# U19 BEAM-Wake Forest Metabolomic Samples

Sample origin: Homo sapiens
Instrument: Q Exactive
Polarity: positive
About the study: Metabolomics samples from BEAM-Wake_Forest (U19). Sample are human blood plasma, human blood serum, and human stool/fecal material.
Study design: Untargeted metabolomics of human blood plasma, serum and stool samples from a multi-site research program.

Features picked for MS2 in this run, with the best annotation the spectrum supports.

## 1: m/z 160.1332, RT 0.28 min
160.1332 100 C8H18NO2+ (precursor)
102.0631 3
101.0598 44 C5H9O2+ (C3H9N lost)
83.0492 4 C5H7O+ (C3H11NO lost)
60.0812 27 C3H10N+
55.0547 10 C4H7+
Assignment: Ion formula C8H18NO2+; adduct and structure open. Confidence 1.00.

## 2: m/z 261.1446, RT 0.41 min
261.1443 10 C11H21N2O5+ (precursor)
148.0607 21 C5H10NO4+
146.0273 18
118.0864 22 C5H12NO2+
101.0598 12
100.0757 7 C5H10NO+
100.0216 15
87.0998 6
86.0965 100 C5H12N+
84.0809 7 C5H10N+
Assignment: Level 3: C11H20N2O5 | [M+H]+ | Leu-Glu or isomer | C(CCC(=O)O)(NC(=O)C(N)CC(C)C)C(=O)O. Class: Organic acids and derivatives / Carboxylic acids and derivatives.

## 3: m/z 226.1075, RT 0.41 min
226.1075 96 C11H16NO4+ (precursor)
209.0923 27
208.0971 30 C11H14NO3+ (H2O lost)
177.0548 36 C10H9O3+ (CH7NO lost)
167.0704 100 C9H11O3+ (C2H5NO lost)
149.0598 18 C9H9O2+ (C2H7NO2 lost)
126.0552 45 C6H8NO2+
108.0444 28 C6H6NO+
101.0598 30 C5H9O2+
70.0654 28 C4H8N+
Assignment: Ion formula C11H16NO4+; adduct and structure open. Confidence 0.99.
